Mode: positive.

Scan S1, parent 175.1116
strong (>30%): 175.112 [C12H15O+ (precursor)]
medium (5-30%): 105.070 [C8H9+ (loss of C4H6O)] 119.086 [C9H11+ (loss of C3H4O)] 121.065 [C8H9O+ (loss of C4H6)] 133.065 [C9H9O+ (loss of C3H6)] 142.078 [C11H10+•] 146.073 [C10H10O+•] 147.080 [C10H11O+ (loss of C2H4)] 147.117 [C11H15+ (loss of CO)] 157.101 [C12H13+ (loss of H2O)] 160.088 [C11H12O+•]
weak (<5%): 67.055 [C5H7+] 91.055 [C7H7+ (loss of C5H8O)] 107.086 [C8H11+ (loss of C4H4O)] 117.070 [C9H9+ (loss of C3H6O)] 129.070 [C10H9+ (loss of C2H6O)] 133.101 [C10H13+ (loss of C2H2O)] 135.081 [C9H11O+ (loss of C3H4)] 141.070 [C11H9+ (loss of CH6O)] 145.065 [C10H9O+ (loss of C2H6)] 151.940 173.096
Annotation: Composition C12H15O+; not identified further. Confidence 1.00. RT 10.0 min.

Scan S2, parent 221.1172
strong (>30%): 161.096 [C11H13O+ (loss of C2H4O2)] 165.055 [C9H9O3+ (loss of C4H8)] 179.107 [C11H15O2+ (loss of C2H2O)] 221.117 [C13H17O3+ (precursor)]
medium (5-30%): 57.071 [C4H9+] 71.050 [C4H7O+] 105.070 [C8H9+] 133.101 [C10H13+ (loss of C3H4O3)] 137.060 [C8H9O2+ (loss of C5H8O)] 175.112 [C12H15O+ (loss of CH2O2)] 189.091 [C12H13O2+ (loss of CH4O)] 193.122 203.107 [C13H15O2+ (loss of H2O)]
weak (<5%): 55.019 [C3H3O+] 81.070 95.086 [C7H11+] 109.101 119.086 [C9H11+] 147.080 147.117 151.075 161.132
Annotation: Composition C13H17O3+; not identified further. Confidence 1.00. RT 10.1 min.

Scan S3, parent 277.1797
strong (>30%): 57.071 [C4H9+] 235.169 [C15H23O2+ (loss of C2H2O)] 277.182 [C17H25O3+ (precursor)]
medium (5-30%): 55.055 [C4H7+] 69.070 [C5H9+] 81.070 [C6H9+] 83.086 [C6H11+] 93.070 [C7H9+] 95.086 [C7H11+] 105.070 [C8H9+] 107.086 [C8H11+] 109.102 [C8H13+] 119.086 [C9H11+] 121.102 [C9H13+] 133.102 [C10H13+] 147.117 [C11H15+] 157.101 [C12H13+] 161.096 [C11H13O+] 171.117 [C13H15+] 175.112 [C12H15O+] 179.106 [C11H15O2+ (loss of C6H10O)] 218.235
Annotation: Composition C17H25O3+; not identified further. Confidence 1.00. RT 10.1 min.

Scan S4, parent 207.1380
strong (>30%): 115.964 147.117 [C11H15+ (loss of C2H4O2)] 165.127 [C11H17O+ (loss of C2H2O)] 207.138 [C13H19O2+ (precursor)]
medium (5-30%): 55.055 [C4H7+] 81.070 [C6H9+] 95.050 [C6H7O+] 95.086 [C7H11+] 105.070 [C8H9+] 107.086 [C8H11+] 109.065 [C7H9O+ (loss of C6H10O)] 109.101 [C8H13+ (loss of C5H6O2)] 119.086 [C9H11+ (loss of C4H8O2)] 123.080 [C8H11O+ (loss of C5H8O)] 123.117 [C9H15+ (loss of C4H4O2)] 125.060 [C7H9O2+ (loss of C6H10)] 133.101 [C10H13+ (loss of C3H6O2)] 133.975 137.060 [C8H9O2+ (loss of C5H10)] 151.075 [C9H11O2+ (loss of C4H8)] 189.127 [C13H17O+ (loss of H2O)] 189.163
Annotation: Composition C13H19O2+; not identified further. Confidence 0.99. RT 10.2 min.

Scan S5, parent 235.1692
strong (>30%): 57.071 [C4H9+] 179.107 [C11H15O2+ (loss of C4H8)] 235.169 [C15H23O2+ (precursor)]
medium (5-30%): 95.086 [C7H11+] 107.086 [C8H11+] 109.101 [C8H13+] 119.086 [C9H11+] 121.101 [C9H13+] 133.102 [C10H13+] 147.117 [C11H15+ (loss of C4H8O2)] 161.133 [C12H17+ (loss of C3H6O2)] 175.148 [C13H19+ (loss of C2H4O2)] 217.195
weak (<5%): 69.071 [C5H9+] 81.071 [C6H9+] 83.086 [C6H11+] 105.070 [C8H9+] 175.112 [C12H15O+ (loss of C3H8O)] 177.164 [C13H21+ (loss of C2H2O2)] 189.163 191.179 [C14H23+ (loss of CO2)] 220.027
Annotation: Likely formula C15H22O2 ([M+H]+, ion C15H23O2+). Confidence 0.95. RT 10.2 min.
Structure candidates for C15H22O2 [M+H]+, most likely first: 3,5-Ditert-butyl-4-hydroxybenzaldehyde, CC(C)(C)c1cc(C=O)cc(C(C)(C)C)c1O 0.19; 3,5-Di-tert-butylsalicylaldehyde, CC(C)(C)c1cc(C=O)c(O)c(C(C)(C)C)c1 0.13; 3,5-Di-tert-butylbenzoic acid, CC(C)(C)c1cc(C(=O)O)cc(C(C)(C)C)c1 0.04; other 0.64

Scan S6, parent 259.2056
strong (>30%): 149.096 [C10H13O+] 163.111 [C11H15O+ (loss of C7H12)] 199.148 [C15H19+ (loss of C3H8O)] 217.155 241.195 [C18H25+ (loss of H2O)] 259.206 [C18H27O+ (precursor)]
medium (5-30%): 81.070 [C6H9+] 95.086 [C7H11+] 107.086 [C8H11+] 119.086 [C9H11+] 121.101 [C9H13+] 133.102 [C10H13+] 135.117 [C10H15+] 145.101 [C11H13+] 157.101 [C12H13+] 159.118 [C12H15+] 171.117 [C13H15+ (loss of C5H12O)] 173.133 [C13H17+ (loss of C5H10O)] 175.112 [C12H15O+ (loss of C6H12)] 175.148 [C13H19+ (loss of C5H8O)] 185.133 [C14H17+ (loss of C4H10O)] 203.143 [C14H19O+ (loss of C4H8)]
Annotation: Composition C18H27O+; not identified further. Confidence 1.00. RT 10.3 min.

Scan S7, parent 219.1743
strong (>30%): 219.174 [C15H23O+ (precursor)]
medium (5-30%): 121.101 [C9H13+ (loss of C6H10O)] 133.101 [C10H13+ (loss of C5H10O)] 161.132 [C12H17+ (loss of C3H6O)] 176.120 [C12H16O+•] 201.163 203.143 [C14H19O+ (loss of CH4)]
weak (<5%): 69.070 [C5H9+] 81.071 [C6H9+] 95.086 [C7H11+] 105.070 [C8H9+] 107.086 [C8H11+] 119.086 [C9H11+] 135.117 [C10H15+ (loss of C5H8O)] 137.096 [C9H13O+ (loss of C6H10)] 145.101 [C11H13+ (loss of C4H10O)] 147.117 [C11H15+ (loss of C4H8O)] 149.096 [C10H13O+ (loss of C5H10)] 159.117 [C12H15+ (loss of C3H8O)] 163.112 [C11H15O+ (loss of C4H8)] 177.128 [C12H17O+ (loss of C3H6)] 217.112
Annotation: Composition C15H23O+; not identified further. Confidence 1.00. RT 10.4 min.

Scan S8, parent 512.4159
strong (>30%): 89.060 [C4H9O2+] 133.086 [C6H13O3+]
medium (5-30%): 74.097 177.112 [C8H17O4+] 327.202 [C14H31O8+]
weak (<5%): 57.071 87.045 283.175
Annotation: Likely formula C26H54O8 ([M+NH4]+, ion C26H58NO8+). Confidence 0.93. RT 10.4 min.
Structure candidates for C26H54O8 [M+NH4]+, most likely first: Dodecylheptaglycol, CCCCCCCCCCCCOCCOCCOCCOCCOCCOCCOCCO 0.32; CCCCCCCCCCC(C)OCCOCCOCCOCCOCCOCCOCCO (in silico) 0.04; other 0.64

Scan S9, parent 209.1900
strong (>30%): 125.096 [C8H13O+ (loss of C6H12)] 135.117 [C10H15+ (loss of C4H10O)] 153.127 [C10H17O+ (loss of C4H8)] 209.190 [C14H25O+ (precursor)]
medium (5-30%): 55.055 [C4H7+] 57.071 [C4H9+] 59.050 [C3H7O+] 69.034 [C4H5O+] 69.071 [C5H9+] 83.050 [C5H7O+] 83.086 [C6H11+] 93.070 [C7H9+] 95.086 [C7H11+] 97.065 [C6H9O+] 107.086 [C8H11+] 109.101 [C8H13+] 111.081 [C7H11O+ (loss of C7H14)] 121.101 [C9H13+ (loss of C5H12O)] 167.143 [C11H19O+ (loss of C3H6)]
weak (<5%): 81.070 [C6H9+] 139.112 [C9H15O+ (loss of C5H10)] 149.132 [C11H17+ (loss of C3H8O)]
Annotation: Composition C14H25O+; not identified further. Confidence 1.00. RT 10.5 min.
Structure candidates for C14H26O2 [M+H-H2O]+, most likely first: 2,4,7,9-Tetramethyl-5-decyne-4,7-diol, CC(C)CC(C)(O)C#CC(C)(O)CC(C)C 0.30; other 0.70

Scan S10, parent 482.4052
strong (>30%): 89.060 133.086
medium (5-30%): 177.112 283.175 [C12H27O7+]
weak (<5%): 57.071 71.086 74.097 87.045 195.123 239.148
Annotation: Likely formula C25H52O7 ([M+NH4]+, ion C25H56NO7+). Class: Organooxygen compounds. Confidence 0.93. RT 10.6 min.
Structure candidates for C25H52O7 [M+NH4]+, most likely first: CCCCCCCCCCCCCOCCOCCOCCOCCOCCOCCO 0.21; CCCCCCCCCCCC(C)OCCOCCOCCOCCOCCOCCO (in silico) 0.12; CC(C)CCCCCCCCCCOCCOCCOCCOCCOCCOCCO 0.03; other 0.64

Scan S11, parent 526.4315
strong (>30%): 89.060 133.086
medium (5-30%): 57.071 [C4H9+] 71.086 [C5H11+] 74.097 177.112
weak (<5%): 73.065 85.101 87.044 107.070 327.201
Annotation: Likely formula C27H56O8 ([M+NH4]+, ion C27H60NO8+). Class: Organooxygen compounds. Confidence 0.95. RT 10.7 min.
Structure candidates for C27H56O8 [M+NH4]+, most likely first: CCCCCCCCCCCCCOCCOCCOCCOCCOCCOCCOCCO 0.19; CCCCCCCCCCCC(C)OCCOCCOCCOCCOCCOCCOCCO (in silico) 0.10; other 0.71

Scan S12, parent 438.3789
strong (>30%): 89.060 133.086
medium (5-30%): 57.071 [C4H9+] 71.086 [C5H11+] 74.097 85.101 [C6H13+] 177.112 239.149 [C10H23O6+]
weak (<5%): 97.102 107.070 130.086 151.097 220.125
Annotation: Composition C23H52NO6+; not identified further. Class: Organooxygen compounds. Confidence 0.97. RT 10.7 min.

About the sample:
Source given for the study: environmental samples
Instrument: Q Exactive HF
Study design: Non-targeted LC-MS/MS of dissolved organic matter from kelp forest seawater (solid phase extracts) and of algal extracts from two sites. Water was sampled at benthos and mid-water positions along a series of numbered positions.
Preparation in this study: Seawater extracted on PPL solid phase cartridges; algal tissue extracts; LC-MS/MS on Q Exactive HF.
Extract: PPL solid phase extraction
Water position: Mid_water
Setting: kelp forest site 2
Material: seawater dissolved organic matter
Dataset: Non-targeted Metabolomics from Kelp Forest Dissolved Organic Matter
